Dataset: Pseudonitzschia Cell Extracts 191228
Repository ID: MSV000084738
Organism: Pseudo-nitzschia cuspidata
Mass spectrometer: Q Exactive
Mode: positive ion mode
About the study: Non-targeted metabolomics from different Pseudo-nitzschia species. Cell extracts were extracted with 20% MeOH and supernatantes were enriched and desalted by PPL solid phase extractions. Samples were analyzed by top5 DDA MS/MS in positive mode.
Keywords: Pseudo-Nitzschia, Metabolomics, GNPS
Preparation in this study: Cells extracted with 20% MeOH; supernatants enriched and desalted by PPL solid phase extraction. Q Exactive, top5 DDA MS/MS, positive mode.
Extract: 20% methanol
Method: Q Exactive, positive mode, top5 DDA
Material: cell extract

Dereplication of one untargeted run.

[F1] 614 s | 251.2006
81.070 : 865 C6H9+ (C10H18O2 lost)
93.070 : 725 C7H9+ (C9H18O2 lost)
95.086 : 2974 C7H11+ (C9H16O2 lost)
105.070 : 573 C8H9+ (C8H18O2 lost)
107.086 : 625 C8H11+ (C8H16O2 lost)
109.065 : 729 C7H9O+ (C9H18O lost)
109.102 : 870 C8H13+ (C8H14O2 lost)
113.096 : 1479 C7H13O+ (C9H14O lost)
119.086 : 989 C9H11+ (C7H16O2 lost)
121.102 : 1405 C9H13+ (C7H14O2 lost)
123.081 : 881 C8H11O+ (C8H16O lost)
123.117 : 564 C9H15+ (C7H12O2 lost)
133.101 : 745 C10H13+ (C6H14O2 lost)
135.117 : 570 C10H15+ (C6H12O2 lost)
137.096 : 5347 C9H13O+ (C7H14O lost)
139.112 : 468 C9H15O+ (C7H12O lost)
147.117 : 395 C11H15+ (C5H12O2 lost)
149.096 : 386 C10H13O+ (C6H14O lost)
149.133 : 580 C11H17+ (C5H10O2 lost)
155.107 : 743 C9H15O2+ (C7H12 lost)
159.117 : 453
167.086 : 2515
173.133 : 950 C13H17+ (C3H10O2 lost)
175.148 : 1082 C13H19+ (C3H8O2 lost)
177.127 : 414 C12H17O+ (C4H10O lost)
178.078 : 420
189.164 : 729 C14H21+ (C2H6O2 lost)
191.143 : 1514 C13H19O+ (C3H8O lost)
191.179 : 767 C14H23+ (C2H4O2 lost)
195.081 : 2067
209.133 : 693
215.179 : 1906 C16H23+ (2 H2O lost)
223.075 : 2598
233.059 : 419
233.190 : 5352 C16H25O+ (H2O lost)
251.201 : 10000 C16H27O2+ (precursor)
Annotation: The ion is C16H27O2+. Confidence 1.00.

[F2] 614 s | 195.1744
83.050 : 249
89.060 : 662
93.070 : 209
95.050 : 431 C6H7O+ (C7H16 lost)
95.086 : 250
109.102 : 255
110.072 : 203
111.081 : 221
121.101 : 331
135.044 : 244
135.117 : 244
136.047 : 594
137.096 : 417 C9H13O+ (C4H10 lost)
138.066 : 2893
139.112 : 10000 C9H15O+ (C4H8 lost)
167.070 : 687
195.174 : 6802 C13H23O+ (precursor)
Annotation: The ion is C13H23O+. Confidence 0.99.

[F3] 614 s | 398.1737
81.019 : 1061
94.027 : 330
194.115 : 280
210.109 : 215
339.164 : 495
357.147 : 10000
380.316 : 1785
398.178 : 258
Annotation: Not annotated.
